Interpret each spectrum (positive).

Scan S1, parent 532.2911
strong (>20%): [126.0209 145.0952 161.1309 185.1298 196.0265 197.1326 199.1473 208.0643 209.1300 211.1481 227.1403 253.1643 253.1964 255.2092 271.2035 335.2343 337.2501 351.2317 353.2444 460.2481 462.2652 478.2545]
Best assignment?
Ion C26H46NO8S+, likely [M+H]+ of C26H45NO8S; structure open. Class: Steroids and steroid derivatives. Observed at 3.8 min.
Peaks:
- m/z 478.2545 C26H40NO5S+ (loss of 3 H2O)
- m/z 460.2481 C26H38NO4S+ (loss of H8O4)
- m/z 353.2444 C24H33O2+
- m/z 335.2343 C24H31O+
- m/z 271.2035 C19H27O+
- m/z 255.2092 C19H27+
- m/z 253.1964 C16H29S+
- m/z 253.1643 C11H25O6+
- m/z 227.1403 C16H19O+
- m/z 209.1300 C16H17+
- m/z 208.0643 C7H14NO4S+
- m/z 199.1473 C15H19+
- m/z 196.0265 C5H10NO5S+
- m/z 185.1298 C14H17+
- m/z 161.1309 C12H17+
- m/z 126.0209 C2H8NO3S+

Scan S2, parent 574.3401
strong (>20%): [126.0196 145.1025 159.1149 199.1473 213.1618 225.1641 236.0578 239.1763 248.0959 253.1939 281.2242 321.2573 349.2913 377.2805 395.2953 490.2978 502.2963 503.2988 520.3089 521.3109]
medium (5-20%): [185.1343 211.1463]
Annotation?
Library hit: C1CC(C(C)CCC(O)C(C)C(=O)NCCS(=O)(=O)O)C2(C)C(O)CC3C(C(O)CC4CC(O)CCC43C)C12; C29H51NO8S; [M+H]+. Observed at 3.7 min.
Peaks:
- m/z 520.3089 C29H46NO5S+ (loss of 3 H2O)
- m/z 502.2963 C29H44NO4S+ (loss of H8O4)
- m/z 377.2805 C27H37O+
- m/z 321.2573 C21H37S+
- m/z 281.2242 C21H29+
- m/z 253.1939 C19H25+
- m/z 248.0959 C10H18NO4S+
- m/z 239.1763 C18H23+
- m/z 236.0578 C8H14NO5S+
- m/z 213.1618 C16H21+
- m/z 211.1463 C16H19+
- m/z 199.1473 C15H19+
- m/z 185.1343 C11H21S+
- m/z 159.1149 C12H15+
- m/z 145.1025 C8H17S+
- m/z 126.0196 C2H8NO3S+

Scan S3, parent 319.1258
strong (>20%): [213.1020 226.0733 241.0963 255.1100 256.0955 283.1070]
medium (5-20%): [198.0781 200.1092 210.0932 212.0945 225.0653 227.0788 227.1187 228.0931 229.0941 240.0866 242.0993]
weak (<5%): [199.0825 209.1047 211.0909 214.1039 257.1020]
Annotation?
Ion C16H19N2O5+, likely [M+H]+ of C16H18N2O5; structure open. Observed at 3.3 min.
Peaks:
- m/z 283.1070 C16H15N2O3+ (loss of 2 H2O)
- m/z 256.0955 C15H14NO3+ (loss of CH5NO2)
- m/z 255.1100 C15H15N2O2+ (loss of CH2O2 + H2O)
- m/z 241.0963 C14H13N2O2+ (loss of C2H6O3)
- m/z 240.0866 C11H14NO5+ (loss of C5H5N)
- m/z 229.0941 C13H13N2O2+ (loss of C3H6O3)
- m/z 227.1187 C14H15N2O+ (loss of C2H4O4)
- m/z 225.0653 C13H9N2O2+ (loss of C3H10O3)
- m/z 213.1020 C13H13N2O+
- m/z 209.1047 C14H13N2+
Ranked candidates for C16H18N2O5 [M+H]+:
- C=CC1=C(C)C(O)(C=C2NC(=O)C(CCC(=O)O)=C2C)NC1=O, p=0.10
- C=CC1=C(C)C(=O)NC1(O)C=C1NC(=O)C(CCC(=O)O)=C1C, p=0.08
- C=CC1=C(C)C(=O)NC1=CC1(O)NC(=O)C(CCC(=O)O)=C1C, p=0.05
- none of these, p=0.77

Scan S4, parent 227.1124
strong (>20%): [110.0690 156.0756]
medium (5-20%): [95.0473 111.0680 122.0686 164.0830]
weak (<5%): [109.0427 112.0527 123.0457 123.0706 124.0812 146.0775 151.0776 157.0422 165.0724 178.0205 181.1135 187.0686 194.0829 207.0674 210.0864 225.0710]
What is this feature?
Tentative: Carnosine (C9H14N4O3, [M+H]+), NCCC(O)=NC(Cc1cnc[nH]1)C(=O)O, or a close isomer. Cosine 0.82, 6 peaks. Observed at 3.3 min.
Peaks:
- m/z 210.0864 C9H12N3O3+ (loss of NH3)
- m/z 156.0756 C6H10N3O2+ (loss of C3H5NO)
- m/z 110.0690 C5H8N3+

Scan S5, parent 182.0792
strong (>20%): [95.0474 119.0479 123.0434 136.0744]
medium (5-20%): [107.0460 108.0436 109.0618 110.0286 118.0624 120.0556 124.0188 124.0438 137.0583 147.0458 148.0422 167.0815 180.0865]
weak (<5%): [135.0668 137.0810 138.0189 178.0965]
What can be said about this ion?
[M+H]+ of C9H11NO3: Tyrosine, NC(Cc1ccc(O)cc1)C(=O)O. Observed at 0.4 min.
Peaks:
- m/z 138.0189 C6H4NO3+ (loss of C3H8)
- m/z 137.0583 C8H9O2+ (loss of CH3NO)
- m/z 136.0744 C8H10NO+ tyrosine immonium
- m/z 123.0434 C7H7O2+ (loss of C2H5NO)
- m/z 119.0479 C8H7O+ (loss of CH5NO2)
- m/z 108.0436 C6H6NO+ (loss of C3H6O2)
- m/z 95.0474 C6H7O+ (loss of C3H5NO2)
Ranked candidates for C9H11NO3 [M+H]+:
- Tyrosine, NC(Cc1ccc(O)cc1)C(=O)O, p=0.94
- none of these, p=0.06

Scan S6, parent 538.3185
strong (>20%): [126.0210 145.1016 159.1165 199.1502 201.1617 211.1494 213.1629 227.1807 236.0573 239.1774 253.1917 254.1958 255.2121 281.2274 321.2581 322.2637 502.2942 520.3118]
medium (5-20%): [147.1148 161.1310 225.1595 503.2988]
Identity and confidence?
Composition C29H48NO6S+; not identified further. Observed at 4.0 min.
Peaks:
- m/z 502.2942 C29H44NO4S+ (loss of 2 H2O)
- m/z 255.2121 C16H31S+
- m/z 253.1917 C19H25+
- m/z 239.1774 C18H23+
- m/z 236.0573 C8H14NO5S+
- m/z 227.1807 C14H27S+
- m/z 213.1629 C16H21+
- m/z 211.1494 C13H23S+
- m/z 201.1617 C15H21+
- m/z 199.1502 C12H23S+
- m/z 161.1310 C12H17+
- m/z 159.1165 C12H15+
- m/z 147.1148 C11H15+
- m/z 145.1016 C11H13+
- m/z 126.0210 C2H8NO3S+

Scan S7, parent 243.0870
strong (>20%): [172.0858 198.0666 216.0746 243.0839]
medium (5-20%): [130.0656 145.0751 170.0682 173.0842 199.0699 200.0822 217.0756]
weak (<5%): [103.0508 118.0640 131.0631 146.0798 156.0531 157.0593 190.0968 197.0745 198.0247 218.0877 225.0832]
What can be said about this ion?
Level 2: lumichrome | C12H10N4O2 | [M+H]+ | Cc1cc2nc3[nH]c(=O)[nH]c(=O)c3nc2cc1C. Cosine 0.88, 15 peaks. Observed at 3.4 min.
Peaks:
- m/z 243.0839 precursor
- m/z 216.0746 C11H10N3O2+ (loss of HCN)
- m/z 200.0822 C11H10N3O+ (loss of HNCO)
- m/z 198.0666 C11H8N3O+ (loss of CH3NO)
- m/z 172.0858 C10H10N3+ (loss of C2HNO2)
- m/z 145.0751 C9H9N2+ (loss of C3H2N2O2)
- m/z 130.0656 C9H8N+
- m/z 118.0640 C8H8N+

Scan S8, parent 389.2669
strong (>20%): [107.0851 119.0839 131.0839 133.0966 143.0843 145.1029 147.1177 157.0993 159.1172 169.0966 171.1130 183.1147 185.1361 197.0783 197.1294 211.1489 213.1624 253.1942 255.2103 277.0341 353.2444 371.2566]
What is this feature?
Composition C24H37O4+; not identified further. Observed at 3.5 min.
Peaks:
- m/z 371.2566 C24H35O3+ (loss of H2O)
- m/z 353.2444 C24H33O2+ (loss of 2 H2O)
- m/z 255.2103 C19H27+
- m/z 253.1942 C19H25+
- m/z 213.1624 C16H21+
- m/z 211.1489 C16H19+
- m/z 197.1294 C15H17+
- m/z 197.0783 C10H13O4+
- m/z 183.1147 C14H15+
- m/z 159.1172 C12H15+
- m/z 157.0993 C12H13+
- m/z 143.0843 C11H11+
- m/z 131.0839 C10H11+
- m/z 119.0839 C9H11+
- m/z 107.0851 C8H11+

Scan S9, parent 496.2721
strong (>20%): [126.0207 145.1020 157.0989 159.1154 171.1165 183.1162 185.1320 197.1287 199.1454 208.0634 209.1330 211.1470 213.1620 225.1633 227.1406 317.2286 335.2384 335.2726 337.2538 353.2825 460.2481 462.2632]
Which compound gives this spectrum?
Composition C26H42NO6S+; not identified further. Observed at 3.8 min.
Peaks:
- m/z 460.2481 C26H38NO4S+ (loss of 2 H2O)
- m/z 227.1406 C16H19O+
- m/z 213.1620 C16H21+
- m/z 211.1470 C16H19+
- m/z 208.0634 C7H14NO4S+
- m/z 199.1454 C15H19+
- m/z 185.1320 C14H17+
- m/z 183.1162 C14H15+
- m/z 171.1165 C13H15+
- m/z 159.1154 C12H15+
- m/z 157.0989 C12H13+
- m/z 126.0207 C2H8NO3S+
Ranked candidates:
- CC(CCC(=O)NCCS(=O)(=O)O)C1CC=C2C3=CCC4CC(O)CCC4(C)C3CC(O)C21C as [M+H]+ (in silico), p=0.08
- CC(CCC(=O)NCCS(=O)(=O)O)C1CCC2C3C(O)CC4CC(=O)CCC4(C)C3CC(O)C12C as [M+H-H2O]+, p=0.06
- none of these, p=0.86

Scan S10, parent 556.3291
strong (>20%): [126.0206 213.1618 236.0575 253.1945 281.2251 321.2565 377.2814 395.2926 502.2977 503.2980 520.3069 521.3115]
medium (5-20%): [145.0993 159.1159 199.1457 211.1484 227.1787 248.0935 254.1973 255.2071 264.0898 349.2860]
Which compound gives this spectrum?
Composition C29H50NO7S+; not identified further. Observed at 3.9 min.
Peaks:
- m/z 520.3069 C29H46NO5S+ (loss of 2 H2O)
- m/z 503.2980 C26H47O7S+ (loss of C3H3N)
- m/z 502.2977 C29H44NO4S+ (loss of 3 H2O)
- m/z 349.2860 C26H37+
- m/z 321.2565 C21H37S+
- m/z 264.0898 C10H18NO5S+
- m/z 255.2071 C19H27+
- m/z 248.0935 C10H18NO4S+
- m/z 236.0575 C8H14NO5S+
- m/z 227.1787 C17H23+
- m/z 213.1618 C16H21+
- m/z 199.1457 C15H19+
- m/z 159.1159 C12H15+
- m/z 145.0993 C11H13+
- m/z 126.0206 C2H8NO3S+

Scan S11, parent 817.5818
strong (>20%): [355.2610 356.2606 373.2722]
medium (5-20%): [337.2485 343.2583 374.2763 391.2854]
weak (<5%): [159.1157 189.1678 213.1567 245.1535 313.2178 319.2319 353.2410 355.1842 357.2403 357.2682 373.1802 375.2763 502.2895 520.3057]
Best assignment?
Composition C48H81O10+; not identified further. Observed at 4.2 min.
Peaks:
- m/z 391.2854 C24H39O4+
- m/z 373.2722 C24H37O3+
- m/z 355.2610 C24H35O2+
- m/z 355.1842 C22H27O4+
- m/z 343.2583 C23H35O2+
- m/z 337.2485 C24H33O+
Ranked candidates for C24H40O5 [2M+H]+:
- cholic acid, CC(CCC(=O)O)C1CCC2C3C(O)CC4CC(O)CCC4(C)C3CC(O)C12C, p=0.30
- none of these, p=0.70

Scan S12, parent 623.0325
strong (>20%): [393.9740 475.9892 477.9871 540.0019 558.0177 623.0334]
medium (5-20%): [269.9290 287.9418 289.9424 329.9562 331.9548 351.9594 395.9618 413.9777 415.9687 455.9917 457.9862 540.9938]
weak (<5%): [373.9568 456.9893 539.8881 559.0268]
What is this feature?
No confident match or formula. Observed at 0.5 min.

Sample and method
Source given for the study: animalia
Instrument: maXis
Preparation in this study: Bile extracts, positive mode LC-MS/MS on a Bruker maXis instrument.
Material: bile
Method: positive mode LC-MS/MS, maXis
Dataset: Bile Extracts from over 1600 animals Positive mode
Tags: Bile Acids, Animals, Bile Salts
MassIVE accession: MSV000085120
